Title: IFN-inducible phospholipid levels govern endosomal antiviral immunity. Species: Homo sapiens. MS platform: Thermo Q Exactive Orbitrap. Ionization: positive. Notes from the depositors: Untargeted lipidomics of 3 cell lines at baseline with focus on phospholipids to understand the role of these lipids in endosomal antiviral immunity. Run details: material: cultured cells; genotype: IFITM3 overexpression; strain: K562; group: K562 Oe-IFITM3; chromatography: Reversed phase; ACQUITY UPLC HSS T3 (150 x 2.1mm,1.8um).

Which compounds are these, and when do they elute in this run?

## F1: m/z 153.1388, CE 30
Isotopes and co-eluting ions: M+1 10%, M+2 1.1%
>50% at m/z 58.066 [C3H8N+ loss of C6H9N]	71.086 [C5H11+ loss of C4H6N2].
20-50% at m/z 72.082 [C4H10N+ loss of C5H7N]	86.097 [C5H12N+ loss of C4H5N]	153.139 [C9H17N2+ precursor].
5-20% at m/z 57.071 [C4H9+ loss of C5H8N2]	70.066 [C4H8N+ loss of C5H9N]	84.081 [C5H10N+ loss of C4H7N]	96.081 [C6H10N+ loss of C3H7N]	98.097 [C6H12N+ loss of C3H5N]	138.128.
<5% at m/z 55.055	56.050	69.071	71.061	73.077	82.066	83.061	83.086	85.077	99.092	109.101	112.112	113.108	114.092	124.100.
-> Composition C9H17N2+; not identified further. tR 3.7 min.

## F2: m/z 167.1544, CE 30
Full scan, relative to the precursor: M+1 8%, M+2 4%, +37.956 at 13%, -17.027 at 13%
>50% at m/z 71.086 [C5H11+ loss of C5H8N2]	72.082 [C4H10N+ loss of C6H9N]	86.097 [C5H12N+ loss of C5H7N]	100.113 [C6H14N+ loss of C4H5N].
20-50% at m/z 84.081 [C5H10N+ loss of C5H9N]	111.092 [C6H11N2+ loss of C4H8]	123.117 [C9H15+ loss of CH4N2]	141.127	167.154 [C10H19N2+ precursor].
5-20% at m/z 55.055 [C4H7+ loss of C6H12N2]	56.050 [C3H6N+ loss of C7H13N]	57.071 [C4H9+ loss of C6H10N2]	70.066 [C4H8N+ loss of C6H11N]	83.086 [C6H11+ loss of C4H8N2]	98.097 [C6H12N+ loss of C4H7N]	99.092 [C5H11N2+ loss of C5H8]	101.009	110.097 [C7H12N+ loss of C3H7N]	112.112 [C7H14N+ loss of C3H5N]	119.019	127.123 [C7H15N2+ loss of C3H4]	142.036	164.930.
<5% at m/z 58.066	69.070 [C5H9+ loss of C5H10N2]	124.025	128.107	128.953.
-> Composition C10H19N2+; not identified further. tR 3.6 min.

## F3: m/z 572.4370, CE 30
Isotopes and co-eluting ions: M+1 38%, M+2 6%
>50% at m/z 89.060 [C4H9O2+]	133.086 [C6H13O3+].
20-50% at m/z 73.987	85.102 [C6H13+].
-> Composition C28H62NO10+; not identified further. tR 4.7 min.

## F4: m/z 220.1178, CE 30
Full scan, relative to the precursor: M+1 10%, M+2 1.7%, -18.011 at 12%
>50% at m/z 90.056 [C3H8NO2+ loss of C6H10O3].
20-50% at m/z 184.097 [C9H14NO3+ loss of 2 H2O]	202.107 [C9H16NO4+ loss of H2O]	220.118 [C9H18NO5+ precursor].
5-20% at m/z 72.045 [C3H6NO+ loss of C6H12O4]	85.066 [C5H9O+ loss of C4H9NO4]	98.024 [C4H4NO2+ loss of C5H14O3]	98.976	98.985	103.076 [C5H11O2+ (*C(O)C(C)(C)CO)]	116.035 [C4H6NO3+ (*C(=O)NCCC(=O)O)]	124.076 [C7H10NO+ loss of C2H8O4]	142.086 [C7H12NO2+ loss of C2H6O3].
<5% at m/z 57.071 [C4H9+ loss of C5H9NO5]	67.055 [C5H7+ loss of C4H11NO5]	69.071 [C5H9+ loss of C4H9NO5]	87.081 [C5H11O+ loss of C4H7NO4]	91.059	95.050 [C6H7O+ loss of C3H11NO4]	100.040 [C4H6NO2+ loss of C5H12O3]	113.060 [C6H9O2+ loss of C3H9NO3]	116.986	154.941	160.097 [C7H14NO3+ (*CNC(=O)C(O)C(C)(C)CO)]	166.086 [C9H12NO2+ loss of 3 H2O]	174.112 [C8H16NO3+ loss of CH2O2]	185.101	203.111.
-> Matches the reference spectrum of pantothenic acid. Formula C9H17NO5, ion [M+H]+, structure OC(=O)CCNC(=O)C(O)C(C)(C)CO. Isomers are not excluded. Belongs to Organic oxygen compounds > Organooxygen compounds. tR 0.9 min.

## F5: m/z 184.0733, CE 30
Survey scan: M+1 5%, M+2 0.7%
>50% at m/z 184.073 [C5H15NO4P+ precursor].
20-50% at m/z 86.097 [C5H12N+ loss of H3PO4]	125.000 [C2H6O4P+ loss of C3H9N].
5-20% at m/z 60.082 [C3H10N+ protonated trimethylamine].
<5% at m/z 71.074	87.100	98.985 [H4O4P+ loss of C5H11N]	104.107 [C5H14NO+ choline]	124.076	124.938	126.003	142.948.
-> C5H15NO4P, seen as [M]+. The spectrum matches Phosphocholine, C[N+](C)(C)CCOP(=O)(O)O (MSI level 2). Isomers are not excluded. tR 0.9 min.

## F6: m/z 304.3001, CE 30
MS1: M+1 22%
>50% at m/z 304.300 [C21H38N+ precursor].
20-50% at m/z 91.055 [C7H7+]	212.237.
5-20% at m/z 58.066 [C3H8N+]	213.241.
<5% at m/z 59.069	92.058	212.258	214.245	264.933.
-> Benzododecinium, CCCCCCCCCCCC[N+](C)(C)Cc1ccccc1 or a close isomer (C21H38N, [M]+). tR 4.8 min.
Possible structures for C21H38N [M]+ (probability): Benzododecinium, CCCCCCCCCCCC[N+](C)(C)Cc1ccccc1, p=0.96; other, p=0.04

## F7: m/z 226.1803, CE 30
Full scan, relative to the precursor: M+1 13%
>50% at m/z 180.175 [C12H22N+ loss of CH2O2]	226.180 [C13H24NO2+ precursor].
20-50% at m/z 62.983	81.071 [C6H9+ loss of C7H15NO2]	83.086 [C6H11+ loss of C7H13NO2]	95.086 [C7H11+ loss of C6H13NO2]	142.035	163.148 [C12H19+ loss of CH5NO2]	186.912.
5-20% at m/z 57.071 [C4H9+ loss of C9H15NO2]	67.055 [C5H7+ loss of C8H17NO2]	69.071 [C5H9+ loss of C8H15NO2]	93.070 [C7H9+ loss of C6H15NO2]	97.066 [C6H9O+ loss of C7H15NO]	97.102 [C7H13+ loss of C6H11NO2]	104.993	107.086 [C8H11+ loss of C5H13NO2]	109.101 [C8H13+ loss of C5H11NO2]	111.081 [C7H11O+ loss of C6H13NO]	119.019	121.101 [C9H13+ loss of C4H11NO2]	142.948	161.066	164.930	181.158	181.178	198.185 [C12H24NO+ loss of CO]	204.923.
-> Composition C13H24NO2+; not identified further. tR 1.4 min.

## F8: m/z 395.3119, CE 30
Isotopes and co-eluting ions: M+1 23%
>50% at m/z 59.061 [C2H7N2+]	311.126.
5-20% at m/z 63.023 [C5H3+]	76.888	332.024.
-> Composition C19H43N2O6+; not identified further. Another ion of the same compound would help confirm this. tR 3.8 min.

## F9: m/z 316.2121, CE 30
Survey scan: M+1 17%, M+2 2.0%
>50% at m/z 102.092 [C5H12NO+].
20-50% at m/z 123.117 [C9H15+ loss of C7H15NO5]	316.212 [C16H30NO5+ precursor].
5-20% at m/z 62.061 [C2H8NO+].
<5% at m/z 81.071	84.082	95.086	103.095	115.039	124.120	128.107 [C7H14NO+ loss of C9H16O4]	133.050	213.795	230.817.
-> C16H30NO5+; most likely C16H29NO5 as [M+H]+. No structure assigned. Likely class: Fatty Acyls. tR 1.5 min.
Possible structures for C16H29NO5 [M+H]+ (probability): COC(=O)CCC(=O)OCCN1C(C)(C)CC(O)CC1(C)C, p=0.11; CC1(C)CC(OC(=O)CCCC(=O)O)CC(C)(C)N1CCO (in silico), p=0.03; COC(=O)CCC(=O)OC1CC(C)(C)N(CCO)C(C)(C)C1 (in silico), p=0.03; other, p=0.83

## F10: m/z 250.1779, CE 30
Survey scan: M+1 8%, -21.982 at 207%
>50% at m/z 132.138 [C7H18NO+ loss of C6H7NaO].
20-50% at m/z 118.123 [C6H16NO+ loss of C7H9NaO].
5-20% at m/z 133.142.
<5% at m/z 59.050 [C3H7O+ loss of C10H18NNaO]	72.081.
-> Composition C13H25NNaO2+; not identified further. Another ion of the same compound would help confirm this. tR 2.6 min.

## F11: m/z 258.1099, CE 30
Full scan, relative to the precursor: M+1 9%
>50% at m/z 104.107 [C5H14NO+ loss of C3H7O5P].
5-20% at m/z 86.097 [C5H12N+ loss of C3H9O6P]	105.111	125.000 [C2H6O4P+ loss of C6H15NO2]	184.073 [C5H15NO4P+ loss of C3H6O2]	258.110 [C8H21NO6P+ precursor].
<5% at m/z 60.082 [C3H10N+ loss of C5H11O6P]	98.985	256.263.
-> Putatively Glycero-3-phosphocholine (C8H21NO6P, [M]+): C[N+](C)(C)CCOP(=O)(O)OCC(O)CO Regioisomers cannot be ruled out by MS2. Compound class: Lipids and lipid-like molecules / Glycerophospholipids. tR 0.9 min.

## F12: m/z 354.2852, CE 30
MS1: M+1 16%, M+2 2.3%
>50% at m/z 103.076 [C5H11O2+].
20-50% at m/z 59.050 [C3H7O+].
5-20% at m/z 87.044 [C4H7O2+]	119.070 [C5H11O3+].
<5% at m/z 51.044	77.061 [C3H9O2+]	101.097	104.079	147.065 [C6H11O4+]	262.834.
-> C17H40NO6+; most likely C17H36O6 as [M+NH4]+. No structure assigned. tR 2.0 min.
Possible structures for C17H36O6 [M+NH4]+ (probability): CCCCOCCOCCOCOCCOCCOCCCC, p=0.40; other, p=0.60

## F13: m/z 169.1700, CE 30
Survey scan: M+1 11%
>50% at m/z 169.170 [C10H21N2+ precursor].
20-50% at m/z 71.086 [C5H11+ loss of C5H10N2].
5-20% at m/z 70.066 [C4H8N+ loss of C6H13N]	72.082 [C4H10N+ loss of C6H11N]	83.086 [C6H11+ loss of C4H10N2]	84.081 [C5H10N+ loss of C5H11N]	86.097 [C5H12N+ loss of C5H9N]	100.113 [C6H14N+ loss of C4H7N]	111.092 [C6H11N2+ loss of C4H10]	123.117 [C9H15+ loss of CH6N2]	141.127.
<5% at m/z 55.055 [C4H7+ loss of C6H14N2]	57.071 [C4H9+ loss of C6H12N2]	69.071 [C5H9+ loss of C5H12N2]	72.045	87.100	89.072	98.097 [C6H12N+ loss of C4H9N]	99.092 [C5H11N2+ loss of C5H10]	101.116	110.097 [C7H12N+ loss of C3H9N]	112.095	112.112 [C7H14N+ loss of C3H7N]	124.120	127.123 [C7H15N2+ loss of C3H6]	142.131	149.023	167.154.
-> Best ion formula, uncertain: C10H21N2+. tR 4.5 min.

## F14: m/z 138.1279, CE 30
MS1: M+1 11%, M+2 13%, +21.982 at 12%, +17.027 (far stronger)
>50% at m/z 58.066 [C3H8N+ loss of C6H8].
20-50% at m/z 56.050 [C3H6N+ loss of C6H10]	72.082 [C4H10N+ loss of C5H6]	84.081 [C5H10N+ loss of C4H6]	98.976	116.972	136.062	138.128 [C9H16N+ precursor].
5-20% at m/z 56.966	57.071 [C4H9+ loss of C5H7N]	67.055 [C5H7+ loss of C4H9N]	70.066 [C4H8N+ loss of C5H8]	81.071 [C6H9+ loss of C3H7N]	93.037	95.086 [C7H11+ loss of C2H5N]	98.985	99.081	116.986	117.970	121.040	121.101 [C9H13+ loss of NH3]	136.022	136.112.
<5% at m/z 82.066 [C5H8N+ loss of C4H8]	86.097 [C5H12N+ loss of C4H4]	96.081	97.077	124.112 [C8H14N+ loss of CH2].
-> Composition C9H16N+; not identified further. tR 1.8 min.

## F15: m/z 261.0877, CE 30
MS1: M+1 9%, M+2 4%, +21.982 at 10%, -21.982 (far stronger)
>50% at m/z 104.107 [C5H14NO+ loss of C3H4NNaO3S]	261.088 [C8H18N2NaO4S+ precursor].
5-20% at m/z 86.097 [C5H12N+ loss of C3H6NNaO4S]	105.111	125.000	184.073	258.110.
<5% at m/z 60.082	98.976	98.985	105.104	116.071	154.942	157.133	164.930	172.952	259.112.
-> C8H18N2O4S, seen as [M+Na]+; assigned to 4-(2-Hydroxyethyl)-1-piperazineethanesulfonic acid, O=S(=O)(O)CCN1CCN(CCO)CC1. Likely class: Diazinanes. Another ion of the same compound would help confirm this. tR 0.9 min.

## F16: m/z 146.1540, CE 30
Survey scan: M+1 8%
>50% at m/z 86.097 [C5H12N+ loss of C3H8O]	102.128 [C6H16N+ loss of C2H4O]	104.107 [C5H14NO+ loss of C3H6]	146.154 [C8H20NO+ precursor].
20-50% at m/z 58.066 [C3H8N+ loss of C5H12O]	100.113 [C6H14N+ loss of C2H6O].
5-20% at m/z 60.082 [C3H10N+ loss of C5H10O]	61.029	62.061 [C2H8NO+ loss of C6H12]	72.081 [C4H10N+ loss of C4H10O]	84.045	84.081 [C5H10N+ loss of C3H10O]	88.113 [C5H14N+ loss of C3H6O]	102.092 [C5H12NO+ loss of C3H8]	103.132	144.138.
<5% at m/z 86.061	87.101	98.872	100.005	100.076	102.056	103.087	104.993	105.111	123.965	128.107	130.050.
-> Composition C8H20NO+; not identified further. Likely class: Organonitrogen compounds. tR 1.4 min.

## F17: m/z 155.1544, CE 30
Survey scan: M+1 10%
>50% at m/z 155.154 [C9H19N2+ precursor].
20-50% at m/z 58.066 [C3H8N+ loss of C6H11N]	71.086 [C5H11+ loss of C4H8N2].
5-20% at m/z 72.082 [C4H10N+ loss of C5H9N]	86.097 [C5H12N+ loss of C4H7N]	96.081 [C6H10N+ loss of C3H9N]	153.139.
<5% at m/z 55.055	56.050 [C3H6N+ loss of C6H13N]	57.071 [C4H9+ loss of C5H10N2]	59.069	70.066 [C4H8N+ loss of C5H11N]	72.045	72.090	73.077	82.066 [C5H8N+ loss of C4H11N]	84.081 [C5H10N+ loss of C4H9N]	97.066	97.085	98.097 [C6H12N+ loss of C3H7N]	98.976	109.101	113.108 [C6H13N2+ loss of C3H6]	114.092	116.972	116.986	127.112	138.128 [C9H16N+ loss of NH3].
-> Composition C9H19N2+; not identified further. tR 1.6 min.

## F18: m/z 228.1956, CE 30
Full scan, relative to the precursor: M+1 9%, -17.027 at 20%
>50% at m/z 102.128.
20-50% at m/z 81.071 [C6H9+ loss of C7H17NO2]	83.086 [C6H11+ loss of C7H15NO2]	88.113	95.086 [C7H11+ loss of C6H15NO2]	109.102 [C8H13+ loss of C5H13NO2].
5-20% at m/z 55.055 [C4H7+ loss of C9H19NO2]	58.066	67.055 [C5H7+ loss of C8H19NO2]	69.071 [C5H9+ loss of C8H17NO2]	70.066	71.086 [C5H11+ loss of C8H15NO2]	84.045	88.091	97.102 [C7H13+ loss of C6H13NO2]	103.132	107.086 [C8H11+ loss of C5H15NO2]	114.056	117.980	126.091	133.102 [C10H13+ loss of C3H13NO2]	175.149 [C13H19+ loss of 2 H2O + NH3].
-> Composition C13H26NO2+; not identified further. tR 0.9 min.

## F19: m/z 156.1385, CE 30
>50% at m/z 58.066 [C3H8N+ loss of C6H10O]	71.086 [C5H11+ loss of C4H7NO].
20-50% at m/z 72.082 [C4H10N+ loss of C5H8O]	86.097 [C5H12N+ loss of C4H6O]	96.081 [C6H10N+ loss of C3H8O]	153.139.
5-20% at m/z 56.050 [C3H6N+ loss of C6H12O]	57.071 [C4H9+ loss of C5H9NO]	70.066 [C4H8N+ loss of C5H10O]	72.089	84.081 [C5H10N+ loss of C4H8O]	98.097 [C6H12N+ loss of C3H6O]	98.976	98.985	114.092 [C6H12NO+ loss of C3H6]	116.986	138.128 [C9H16N+ loss of H2O]	156.139 [C9H18NO+ precursor].
<5% at m/z 55.055 [C4H7+ loss of C5H11NO]	59.069	69.071	73.077	82.066 [C5H8N+ loss of C4H10O]	109.101	113.108	116.107	118.123	154.142.
-> C9H18NO+; most likely C9H17NO as [M+H]+. No structure assigned. tR 2.4 min.

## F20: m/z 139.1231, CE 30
>50% at m/z 58.066 [C3H8N+ loss of C5H7N].
20-50% at m/z 72.082 [C4H10N+ loss of C4H5N]	84.081 [C5H10N+ loss of C3H5N].
5-20% at m/z 56.050 [C3H6N+ loss of C5H9N]	57.071 [C4H9+ loss of C4H6N2]	70.066 [C4H8N+ loss of C4H7N]	116.972	139.123 [C8H15N2+ precursor].
<5% at m/z 55.055	57.936	67.055	82.066	83.086	86.097 [C5H12N+ loss of C3H3N]	98.097	98.976	98.985	99.092	113.096	116.986	117.970	118.968	121.040	123.118	124.112	136.062.
-> Composition C8H15N2+; not identified further. tR 2.3 min.
